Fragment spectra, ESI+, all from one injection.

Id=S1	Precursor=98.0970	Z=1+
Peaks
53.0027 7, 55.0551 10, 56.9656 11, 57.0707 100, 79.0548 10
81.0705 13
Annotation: Composition C6H12N+; not identified further. Confidence 0.91. It comes off at 281 s.
Assigned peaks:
- 81.0705 C6H9+ loss of NH3
- 57.0707 C4H9+ loss of C2H3N
- 55.0551 C4H7+ loss of C2H5N

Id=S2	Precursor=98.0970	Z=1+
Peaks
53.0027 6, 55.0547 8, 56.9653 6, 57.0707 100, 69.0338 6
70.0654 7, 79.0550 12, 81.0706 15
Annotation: Composition C6H12N+; not identified further. Confidence 0.91. It comes off at 193 s.
Assigned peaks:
- 81.0706 C6H9+ loss of NH3
- 70.0654 C4H8N+ loss of C2H4
- 57.0707 C4H9+ loss of C2H3N
- 55.0547 C4H7+ loss of C2H5N

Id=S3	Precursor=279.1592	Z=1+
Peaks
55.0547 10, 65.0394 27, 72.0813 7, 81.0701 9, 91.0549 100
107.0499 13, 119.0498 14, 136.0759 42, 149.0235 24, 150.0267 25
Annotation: Likely formula C16H22O4 ([M+H]+, ion C16H23O4+). Confidence 1.00. It comes off at 215 s.
Candidates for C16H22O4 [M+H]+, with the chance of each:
- Dibutyl phthalate, CCCCOC(=O)c1ccccc1C(=O)OCCCC 0.46
- Diisobutyl phthalate, CC(C)COC(=O)c1ccccc1C(=O)OCC(C)C 0.07
- other 0.47
Assigned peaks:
- 149.0235 C8H5O3+
- 119.0498 C8H7O+
- 107.0499 C7H7O+
- 91.0549 C7H7+
- 81.0701 C6H9+
- 65.0394 C5H5+
- 55.0547 C4H7+

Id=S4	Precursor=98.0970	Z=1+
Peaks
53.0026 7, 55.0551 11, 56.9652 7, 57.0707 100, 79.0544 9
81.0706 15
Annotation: Composition C6H12N+; not identified further. Confidence 0.91. It comes off at 216 s.
Assigned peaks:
- 81.0706 C6H9+ loss of NH3
- 57.0707 C4H9+ loss of C2H3N
- 55.0551 C4H7+ loss of C2H5N

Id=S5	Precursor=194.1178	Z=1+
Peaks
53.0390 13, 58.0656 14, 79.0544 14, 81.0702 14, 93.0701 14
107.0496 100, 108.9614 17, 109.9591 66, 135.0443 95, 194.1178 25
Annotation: Likely formula C11H15NO2 ([M+H]+, ion C11H16NO2+). Confidence 0.94. It comes off at 231 s.
Assigned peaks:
- 194.1178 precursor
- 135.0443 C8H7O2+ loss of C3H9N
- 107.0496 C7H7O+ loss of C4H9NO
- 93.0701 C7H9+
- 81.0702 C6H9+
- 79.0544 C6H7+
- 58.0656 C3H8N+
- 53.0390 C4H5+

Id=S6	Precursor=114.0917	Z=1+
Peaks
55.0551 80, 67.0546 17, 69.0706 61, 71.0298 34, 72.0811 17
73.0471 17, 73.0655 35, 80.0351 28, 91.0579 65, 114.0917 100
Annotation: Composition C6H12NO+; not identified further. Confidence 0.99. It comes off at 287 s.
Assigned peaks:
- 114.0917 precursor
- 73.0655 C4H9O+ loss of C2H3N
- 72.0811 C4H10N+ loss of C2H2O
- 69.0706 C5H9+ loss of CH3NO
- 67.0546 C5H7+ loss of CH5NO
- 55.0551 C4H7+ loss of C2H5NO

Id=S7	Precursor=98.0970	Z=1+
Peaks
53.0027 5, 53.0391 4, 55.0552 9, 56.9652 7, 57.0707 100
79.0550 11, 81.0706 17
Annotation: Composition C6H12N+; not identified further. Confidence 0.91. It comes off at 204 s.
Assigned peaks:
- 81.0706 C6H9+ loss of NH3
- 57.0707 C4H9+ loss of C2H3N
- 55.0552 C4H7+ loss of C2H5N
- 53.0391 C4H5+ loss of C2H7N

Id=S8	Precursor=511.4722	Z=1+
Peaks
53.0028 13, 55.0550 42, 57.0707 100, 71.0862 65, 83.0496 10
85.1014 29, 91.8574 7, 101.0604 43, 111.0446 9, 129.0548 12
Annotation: Composition C32H63O4+; not identified further. Likely class: Fatty Acyls. Confidence 0.98. It comes off at 288 s.
Assigned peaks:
- 129.0548 C6H9O3+
- 111.0446 C6H7O2+
- 101.0604 C5H9O2+
- 85.1014 C6H13+
- 83.0496 C5H7O+
- 71.0862 C5H11+
- 57.0707 C4H9+
- 55.0550 C4H7+
- 53.0028 C3HO+

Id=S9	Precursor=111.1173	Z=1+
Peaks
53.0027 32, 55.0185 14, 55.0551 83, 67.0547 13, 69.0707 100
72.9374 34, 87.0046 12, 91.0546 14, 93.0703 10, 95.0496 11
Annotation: Composition C8H15+; not identified further. Confidence 0.98. It comes off at 217 s.
Candidates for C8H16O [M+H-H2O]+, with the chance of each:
- Octanal, CCCCCCCC=O 0.07
- 2-Octanone, CCCCCCC(C)=O 0.05
- 1-Octen-3-ol, C=CC(O)CCCCC 0.04
- other 0.84
Assigned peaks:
- 69.0707 C5H9+ loss of C3H6
- 67.0547 C5H7+ loss of C3H8
- 55.0551 C4H7+ loss of C4H8

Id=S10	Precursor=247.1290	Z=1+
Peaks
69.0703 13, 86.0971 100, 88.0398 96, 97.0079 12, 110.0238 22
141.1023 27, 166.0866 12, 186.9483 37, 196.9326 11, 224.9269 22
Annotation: Likely formula C10H18N2O5 ([M+H]+, ion C10H19N2O5+). Confidence 0.91. It comes off at 225 s.
Candidates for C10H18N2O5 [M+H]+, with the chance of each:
- Leu-Asp, CC(C)CC(N)C(=O)NC(CC(=O)O)C(=O)O 0.13
- Asp-Ile, CCC(C)C(NC(=O)C(N)CC(=O)O)C(=O)O 0.07
- Ile-Asp, CCC(C)C(N)C(=O)NC(CC(=O)O)C(=O)O 0.03
- other 0.77
Assigned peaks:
- 166.0866 C9H12NO2+ loss of CH7NO3
- 141.1023 C7H13N2O+
- 110.0238 C5H4NO2+
- 88.0398 C3H6NO2+
- 86.0971 C5H12N+
- 69.0703 C5H9+

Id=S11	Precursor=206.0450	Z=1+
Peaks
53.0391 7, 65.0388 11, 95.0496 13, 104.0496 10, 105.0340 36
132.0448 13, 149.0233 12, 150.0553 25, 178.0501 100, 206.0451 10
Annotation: Likely formula C10H7NO4 ([M+H]+, ion C10H8NO4+). Confidence 0.92. It comes off at 255 s.
Candidates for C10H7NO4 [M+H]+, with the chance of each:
- xanthurenic acid, O=C(O)c1cc(O)c2cccc(O)c2n1 0.33
- 6-hydroxykynurenic acid, O=C(O)c1cc(=O)c2cc(O)ccc2[nH]1 0.04
- other 0.63
Assigned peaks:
- 206.0451 precursor
- 178.0501 C9H8NO3+ loss of CO
- 150.0553 C8H8NO2+ loss of C2O2
- 149.0233 C8H5O3+ loss of C2H3NO
- 132.0448 C8H6NO+ loss of C2H2O3
- 105.0340 C7H5O+
- 104.0496 C7H6N+
- 65.0388 C5H5+
- 53.0391 C4H5+

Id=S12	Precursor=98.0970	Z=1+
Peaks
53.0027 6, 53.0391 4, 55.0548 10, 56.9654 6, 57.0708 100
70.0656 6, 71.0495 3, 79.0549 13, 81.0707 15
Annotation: Composition C6H12N+; not identified further. Confidence 0.91. It comes off at 227 s.
Assigned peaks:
- 81.0707 C6H9+ loss of NH3
- 70.0656 C4H8N+ loss of C2H4
- 57.0708 C4H9+ loss of C2H3N
- 55.0548 C4H7+ loss of C2H5N

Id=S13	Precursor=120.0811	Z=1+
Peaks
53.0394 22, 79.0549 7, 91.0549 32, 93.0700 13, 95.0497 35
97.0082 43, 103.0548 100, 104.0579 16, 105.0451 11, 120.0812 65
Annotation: Composition C8H10N+; not identified further. May be an in-source fragment. Confidence 1.00. It comes off at 167 s.
Assigned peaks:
- 120.0812 precursor
- 103.0548 C8H7+ loss of NH3
- 93.0700 C7H9+ loss of HCN
- 91.0549 C7H7+ loss of CH3N
- 79.0549 C6H7+ loss of C2H3N
- 53.0394 C4H5+ loss of C4H5N

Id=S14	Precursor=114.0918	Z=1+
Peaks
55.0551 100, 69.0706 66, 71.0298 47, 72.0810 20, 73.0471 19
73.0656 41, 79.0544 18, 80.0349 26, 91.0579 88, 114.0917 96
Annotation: Composition C6H12NO+; not identified further. Confidence 0.99. It comes off at 198 s.
Assigned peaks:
- 114.0917 precursor
- 79.0544 C6H7+ loss of H2O + NH3
- 73.0656 C4H9O+ loss of C2H3N
- 72.0810 C4H10N+ loss of C2H2O
- 69.0706 C5H9+ loss of CH3NO
- 55.0551 C4H7+ loss of C2H5NO

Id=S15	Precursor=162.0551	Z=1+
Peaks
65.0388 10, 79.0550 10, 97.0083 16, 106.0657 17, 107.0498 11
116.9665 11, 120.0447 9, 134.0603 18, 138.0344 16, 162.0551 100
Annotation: Composition C9H8NO2+; not identified further. Confidence 0.94. It comes off at 210 s.
Assigned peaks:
- 162.0551 precursor
- 134.0603 C8H8NO+ loss of CO
- 120.0447 C7H6NO+ loss of C2H2O
- 107.0498 C7H7O+ loss of C2HNO
- 106.0657 C7H8N+ loss of C2O2
- 79.0550 C6H7+ loss of C3HNO2
- 65.0388 C5H5+ loss of C4H3NO2

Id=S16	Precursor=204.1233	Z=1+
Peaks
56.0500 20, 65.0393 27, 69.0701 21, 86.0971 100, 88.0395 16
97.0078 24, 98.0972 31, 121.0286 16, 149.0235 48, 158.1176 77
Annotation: Composition C9H18NO4+; not identified further. Likely class: Carboxylic acids and derivatives. Confidence 1.00. It comes off at 171 s.
Assigned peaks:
- 158.1176 C8H16NO2+ loss of CH2O2
- 98.0972 C6H12N+
- 88.0395 C3H6NO2+
- 86.0971 C5H12N+
- 69.0701 C5H9+
- 65.0393 C5H5+
- 56.0500 C3H6N+

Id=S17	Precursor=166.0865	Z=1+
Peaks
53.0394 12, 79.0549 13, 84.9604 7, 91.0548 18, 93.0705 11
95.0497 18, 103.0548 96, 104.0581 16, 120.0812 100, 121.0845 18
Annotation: [M+H]+ of C9H11NO2. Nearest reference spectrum Phenylalanine, NC(Cc1ccccc1)C(=O)O; the fit is partial, so an isomer is as likely. It comes off at 165 s.
Assigned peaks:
- 120.0812 C8H10N+ loss of CH2O2
- 103.0548 C8H7+ loss of CH5NO2
- 95.0497 C6H7O+ loss of C3H5NO
- 93.0705 C7H9+ loss of C2H3NO2
- 91.0548 C7H7+ loss of C2H5NO2
- 79.0549 C6H7+ loss of C3H5NO2
- 53.0394 C4H5+

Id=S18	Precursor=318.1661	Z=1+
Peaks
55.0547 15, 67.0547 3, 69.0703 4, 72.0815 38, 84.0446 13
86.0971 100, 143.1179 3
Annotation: Likely formula C13H23N3O6 ([M+H]+, ion C13H24N3O6+). Likely class: Polypeptides. Confidence 0.92. It comes off at 189 s.
Assigned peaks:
- 86.0971 C5H12N+
- 84.0446 C4H6NO+
- 72.0815 C4H10N+
- 55.0547 C4H7+

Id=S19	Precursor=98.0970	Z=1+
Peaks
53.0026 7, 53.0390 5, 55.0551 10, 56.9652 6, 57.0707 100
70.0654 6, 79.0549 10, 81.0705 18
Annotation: Composition C6H12N+; not identified further. Confidence 0.91. It comes off at 240 s.
Assigned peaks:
- 81.0705 C6H9+ loss of NH3
- 70.0654 C4H8N+ loss of C2H4
- 57.0707 C4H9+ loss of C2H3N
- 55.0551 C4H7+ loss of C2H5N
- 53.0390 C4H5+ loss of C2H7N

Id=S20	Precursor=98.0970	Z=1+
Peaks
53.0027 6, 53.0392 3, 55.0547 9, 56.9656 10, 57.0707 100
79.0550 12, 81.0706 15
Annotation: Composition C6H12N+; not identified further. Confidence 0.91. It comes off at 251 s.
Assigned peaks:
- 81.0706 C6H9+ loss of NH3
- 57.0707 C4H9+ loss of C2H3N
- 55.0547 C4H7+ loss of C2H5N

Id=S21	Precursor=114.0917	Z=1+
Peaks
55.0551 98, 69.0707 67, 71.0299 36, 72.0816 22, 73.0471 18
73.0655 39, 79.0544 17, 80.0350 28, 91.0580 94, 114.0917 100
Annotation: Composition C6H12NO+; not identified further. Confidence 0.99. It comes off at 175 s.
Assigned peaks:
- 114.0917 precursor
- 79.0544 C6H7+ loss of H2O + NH3
- 73.0655 C4H9O+ loss of C2H3N
- 72.0816 C4H10N+ loss of C2H2O
- 69.0707 C5H9+ loss of CH3NO
- 55.0551 C4H7+ loss of C2H5NO

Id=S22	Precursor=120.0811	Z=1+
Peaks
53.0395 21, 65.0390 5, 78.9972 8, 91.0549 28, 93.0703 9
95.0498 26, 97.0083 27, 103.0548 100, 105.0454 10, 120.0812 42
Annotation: Composition C8H10N+; not identified further. May be an in-source fragment. Confidence 1.00. It comes off at 165 s.
Assigned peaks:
- 120.0812 precursor
- 103.0548 C8H7+ loss of NH3
- 93.0703 C7H9+ loss of HCN
- 91.0549 C7H7+ loss of CH3N
- 65.0390 C5H5+ loss of C3H5N
- 53.0395 C4H5+ loss of C4H5N

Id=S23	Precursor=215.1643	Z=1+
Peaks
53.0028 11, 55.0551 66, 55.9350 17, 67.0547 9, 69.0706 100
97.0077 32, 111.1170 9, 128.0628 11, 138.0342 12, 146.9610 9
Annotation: Composition C12H23O3+; not identified further. Confidence 0.98. It comes off at 228 s.
Assigned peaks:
- 111.1170 C8H15+
- 69.0706 C5H9+
- 67.0547 C5H7+
- 55.0551 C4H7+
- 53.0028 C3HO+

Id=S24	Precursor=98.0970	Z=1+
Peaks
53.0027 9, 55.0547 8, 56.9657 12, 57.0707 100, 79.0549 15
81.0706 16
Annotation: Composition C6H12N+; not identified further. Confidence 0.91. It comes off at 263 s.
Assigned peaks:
- 81.0706 C6H9+ loss of NH3
- 57.0707 C4H9+ loss of C2H3N
- 55.0547 C4H7+ loss of C2H5N

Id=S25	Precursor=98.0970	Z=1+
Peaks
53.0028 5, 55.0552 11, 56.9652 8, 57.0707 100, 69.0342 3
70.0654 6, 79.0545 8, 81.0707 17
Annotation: Composition C6H12N+; not identified further. Confidence 0.91. It comes off at 169 s.
Assigned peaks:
- 81.0707 C6H9+ loss of NH3
- 70.0654 C4H8N+ loss of C2H4
- 57.0707 C4H9+ loss of C2H3N
- 55.0552 C4H7+ loss of C2H5N

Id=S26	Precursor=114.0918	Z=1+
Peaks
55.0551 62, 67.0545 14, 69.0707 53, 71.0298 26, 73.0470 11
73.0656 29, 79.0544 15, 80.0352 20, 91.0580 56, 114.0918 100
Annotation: Composition C6H12NO+; not identified further. Confidence 0.99. It comes off at 255 s.
Assigned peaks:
- 114.0918 precursor
- 79.0544 C6H7+ loss of H2O + NH3
- 73.0656 C4H9O+ loss of C2H3N
- 69.0707 C5H9+ loss of CH3NO
- 67.0545 C5H7+ loss of CH5NO
- 55.0551 C4H7+ loss of C2H5NO

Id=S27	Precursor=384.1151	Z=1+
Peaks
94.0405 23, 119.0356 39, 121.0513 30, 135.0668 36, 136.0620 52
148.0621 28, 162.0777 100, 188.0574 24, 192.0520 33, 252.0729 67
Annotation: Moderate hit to S-N6-succinyladenosine, O=C(O)CC(Nc1ncnc2c1ncn2C1OC(CO)C(O)C1O)C(=O)O; C14H17N5O8 as [M+H]+. The formula is firmer than the structure. Class: Nucleosides, nucleotides, and analogues > Purine nucleosides. It comes off at 237 s.
Assigned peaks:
- 252.0729 C9H10N5O4+
- 192.0520 C7H6N5O2+
- 188.0574 C8H6N5O+
- 162.0777 C7H8N5+
- 148.0621 C6H6N5+
- 136.0620 C5H6N5+
- 135.0668 C6H7N4+
- 121.0513 C5H5N4+
- 119.0356 C5H3N4+

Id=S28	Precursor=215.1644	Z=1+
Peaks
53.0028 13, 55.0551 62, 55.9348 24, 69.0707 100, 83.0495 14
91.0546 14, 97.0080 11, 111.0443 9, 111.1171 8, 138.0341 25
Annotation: Composition C12H23O3+; not identified further. Confidence 0.98. It comes off at 250 s.
Assigned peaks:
- 111.1171 C8H15+
- 111.0443 C6H7O2+
- 91.0546 C7H7+
- 83.0495 C5H7O+
- 69.0707 C5H9+
- 55.0551 C4H7+
- 53.0028 C3HO+

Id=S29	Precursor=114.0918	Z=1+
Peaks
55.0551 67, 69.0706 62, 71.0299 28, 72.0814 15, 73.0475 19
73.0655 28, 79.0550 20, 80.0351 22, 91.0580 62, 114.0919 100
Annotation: Composition C6H12NO+; not identified further. Confidence 0.99. It comes off at 244 s.
Assigned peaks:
- 114.0919 precursor
- 79.0550 C6H7+ loss of H2O + NH3
- 73.0655 C4H9O+ loss of C2H3N
- 72.0814 C4H10N+ loss of C2H2O
- 69.0706 C5H9+ loss of CH3NO
- 55.0551 C4H7+ loss of C2H5NO

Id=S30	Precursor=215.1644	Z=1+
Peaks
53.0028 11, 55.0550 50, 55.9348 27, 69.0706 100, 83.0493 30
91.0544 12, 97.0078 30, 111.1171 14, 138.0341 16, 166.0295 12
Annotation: Composition C12H23O3+; not identified further. Confidence 0.98. It comes off at 207 s.
Assigned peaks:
- 111.1171 C8H15+
- 91.0544 C7H7+
- 83.0493 C5H7O+
- 69.0706 C5H9+
- 55.0550 C4H7+
- 53.0028 C3HO+

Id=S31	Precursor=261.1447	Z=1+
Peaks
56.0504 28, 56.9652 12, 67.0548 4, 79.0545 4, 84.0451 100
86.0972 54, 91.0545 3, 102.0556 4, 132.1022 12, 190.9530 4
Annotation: Likely formula C11H20N2O5 ([M+H]+, ion C11H21N2O5+). Likely class: Carboxylic acids and derivatives. Confidence 0.94. It comes off at 229 s.
Candidates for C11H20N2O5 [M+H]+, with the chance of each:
- gamma-Glutamylleucine, CC(C)CC(NC(=O)CCC(N)C(=O)O)C(=O)O 0.19
- gamma-Glu-Ile, CCC(C)C(NC(=O)CCC(N)C(=O)O)C(=O)O 0.11
- Glu-Leu, CC(C)CC(NC(=O)C(N)CCC(=O)O)C(=O)O 0.09
- other 0.61
Assigned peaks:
- 132.1022 C6H14NO2+
- 86.0972 C5H12N+
- 84.0451 C4H6NO+
- 56.0504 C3H6N+

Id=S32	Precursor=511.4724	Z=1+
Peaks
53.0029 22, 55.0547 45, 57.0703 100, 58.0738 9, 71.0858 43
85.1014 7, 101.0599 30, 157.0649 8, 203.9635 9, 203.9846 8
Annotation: Best ion formula, uncertain: C32H63O4+. Likely class: Fatty Acyls. Confidence 0.75. It comes off at 260 s.
Assigned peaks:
- 101.0599 C5H9O2+
- 85.1014 C6H13+
- 71.0858 C5H11+
- 57.0703 C4H9+
- 55.0547 C4H7+
- 53.0029 C3HO+

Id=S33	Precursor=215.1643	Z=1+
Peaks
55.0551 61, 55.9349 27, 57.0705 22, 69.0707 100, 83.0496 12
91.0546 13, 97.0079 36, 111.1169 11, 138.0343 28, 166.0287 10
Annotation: Composition C12H23O3+; not identified further. Confidence 0.98. It comes off at 163 s.
Assigned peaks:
- 111.1169 C8H15+
- 91.0546 C7H7+
- 83.0496 C5H7O+
- 69.0707 C5H9+
- 57.0705 C4H9+
- 55.0551 C4H7+

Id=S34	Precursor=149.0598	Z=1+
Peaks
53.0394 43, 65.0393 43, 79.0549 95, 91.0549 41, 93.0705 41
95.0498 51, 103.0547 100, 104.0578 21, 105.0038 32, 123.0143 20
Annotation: Composition C9H9O2+; not identified further. Confidence 1.00. It comes off at 158 s.
Candidates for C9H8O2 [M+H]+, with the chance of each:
- 3-Isochromanone, O=C1Cc2ccccc2CO1 0.07
- 3,4-dihydroisocoumarin, O=C1OCCc2ccccc21 0.03
- other 0.90
Assigned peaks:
- 103.0547 C8H7+ loss of CH2O2
- 95.0498 C6H7O+ loss of C3H2O
- 93.0705 C7H9+ loss of C2O2
- 91.0549 C7H7+ loss of C2H2O2
- 79.0549 C6H7+ loss of C3H2O2
- 65.0393 C5H5+ loss of C4H4O2
- 53.0394 C4H5+ loss of C5H4O2

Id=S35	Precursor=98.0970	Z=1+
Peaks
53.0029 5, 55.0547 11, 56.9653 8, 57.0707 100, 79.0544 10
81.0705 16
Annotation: Composition C6H12N+; not identified further. Confidence 0.91. It comes off at 294 s.
Assigned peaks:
- 81.0705 C6H9+ loss of NH3
- 57.0707 C4H9+ loss of C2H3N
- 55.0547 C4H7+ loss of C2H5N

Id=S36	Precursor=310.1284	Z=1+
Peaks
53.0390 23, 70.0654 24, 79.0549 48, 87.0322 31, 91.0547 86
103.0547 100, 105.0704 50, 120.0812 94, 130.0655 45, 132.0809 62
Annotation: Composition C15H20NO6+; not identified further. Confidence 0.98. It comes off at 155 s.
Assigned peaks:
- 132.0809 C9H10N+
- 130.0655 C9H8N+
- 120.0812 C8H10N+
- 105.0704 C8H9+
- 103.0547 C8H7+
- 91.0547 C7H7+
- 79.0549 C6H7+
- 70.0654 C4H8N+
- 53.0390 C4H5+

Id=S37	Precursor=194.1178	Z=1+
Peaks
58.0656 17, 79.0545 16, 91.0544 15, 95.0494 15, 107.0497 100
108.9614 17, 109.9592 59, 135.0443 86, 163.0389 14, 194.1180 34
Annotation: Likely formula C11H15NO2 ([M+H]+, ion C11H16NO2+). Confidence 0.94. It comes off at 264 s.
Assigned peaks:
- 194.1180 precursor
- 135.0443 C8H7O2+ loss of C3H9N
- 107.0497 C7H7O+ loss of C4H9NO
- 95.0494 C6H7O+ loss of C5H9NO
- 91.0544 C7H7+
- 79.0545 C6H7+
- 58.0656 C3H8N+

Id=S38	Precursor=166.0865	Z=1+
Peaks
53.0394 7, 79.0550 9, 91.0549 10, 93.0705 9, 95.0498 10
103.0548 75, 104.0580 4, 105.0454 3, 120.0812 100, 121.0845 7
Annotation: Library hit: Phenylalanine; C9H11NO2; [M+H]+; NC(Cc1ccccc1)C(=O)O. It comes off at 165 s.
Assigned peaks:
- 120.0812 C8H10N+ phenylalanine immonium
- 103.0548 C8H7+ loss of CH5NO2
- 95.0498 C6H7O+ loss of C3H5NO
- 93.0705 C7H9+ (piece *Cc1ccccc1)
- 91.0549 C7H7+ benzyl/tropylium
- 79.0550 C6H7+ (piece *c1ccccc1)
- 53.0394 C4H5+

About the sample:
Mass spectrometer: Thermo-Fisher Q-Orbitrap MS/MS
Study design: Non-targeted UHPLC-Q-Exactive screening of pyrrolizidine alkaloids in Chinese medicinal plants. Runs are plant extracts.
Preparation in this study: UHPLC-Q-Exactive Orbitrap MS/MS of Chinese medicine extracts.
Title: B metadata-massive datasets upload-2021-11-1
